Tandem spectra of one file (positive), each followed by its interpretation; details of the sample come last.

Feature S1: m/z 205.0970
[188.071, 1000] "C11H10NO2+"
[146.060, 720] "C9H8NO+"
[144.081, 128] "C10H10N+"
[159.092, 85] "C10H11N2+"
[118.066, 72] "C8H8N+"
[178.120, 62]
[132.081, 50] "C9H10N+"
[170.060, 41] "C11H8NO+"
Call: [M+H]+ of Tryptophan (C11H12N2O2); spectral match. NC(Cc1c[nH]c2ccccc12)C(=O)O Alternative with the same formula: O=C(O)CNCc1c[nH]c2ccccc12.

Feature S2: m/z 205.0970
[188.071, 1000] "C11H10NO2+"
[146.060, 608] "C9H8NO+"
[190.996, 379]
[84.960, 282]
[144.081, 99] "C10H10N+"
[159.092, 96] "C10H11N2+"
[178.121, 87]
[175.002, 74]
[135.117, 58]
[118.065, 50] "C8H8N+"
[102.971, 49]
[149.023, 48]
[125.993, 46]
[160.986, 42]
Call: Ion C11H13N2O2+, likely [M+H]+ of C11H12N2O2; structure open.
Ranked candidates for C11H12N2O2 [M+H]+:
  Tryptophan, NC(Cc1c[nH]c2ccccc12)C(=O)O, p=0.30
  2-(1H-indol-3-ylmethylamino)acetic acid, O=C(O)CNCc1c[nH]c2ccccc12, p=0.08
  none of these, p=0.62

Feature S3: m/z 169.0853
[109.065, 1000] "C7H9O+"
[123.081, 479] "C8H11O+"
[81.071, 323] "C6H9+"
[84.960, 313]
[169.086, 274] "precursor"
[111.045, 228] "C6H7O2+"
[56.966, 121]
[127.076, 119] "C7H11O2+"
[130.982, 69]
[144.998, 69]
[116.966, 67]
[154.942, 66]
[151.076, 57] "C9H11O2+"
[69.034, 53] "C4H5O+"
Call: Ion C9H13O3+, likely [M+H]+ of C9H12O3; structure open.
Ranked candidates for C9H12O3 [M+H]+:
  3-methyl-2-(3-oxobutyl)-2H-furan-5-one, CC(=O)CCC1OC(=O)C=C1C, p=0.18
  3,5-dimethyl-5-(2-oxopropyl)furan-2-one, CC(=O)CC1(C)C=C(C)C(=O)O1, p=0.14
  CC(=O)CCC1=C(C)COC1=O (in silico), p=0.07
  CC(=O)CC1OC(=O)C(C)=C1C (in silico), p=0.03
  none of these, p=0.58

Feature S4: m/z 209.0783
[209.079, 1000] "precursor"
[153.091, 58]
[57.071, 47] "C4H9+"
[84.960, 30]
[149.060, 28] "C9H9O2+"
[126.830, 26]
[79.878, 23]
Call: Ion formula C9H14NaO4+; adduct and structure open. Possibly formed in the source.

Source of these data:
Mass spectrometer: Q Exactive
Preparation in this study: Chemical standards in a 96-well plate, analysed by LC-MS/MS on a Q Exactive, positive mode (p).
Sample metadata: run type: standard; method: Q Exactive, positive mode, LC-MS/MS
Study: MSMS-Chooser - GNPS00006
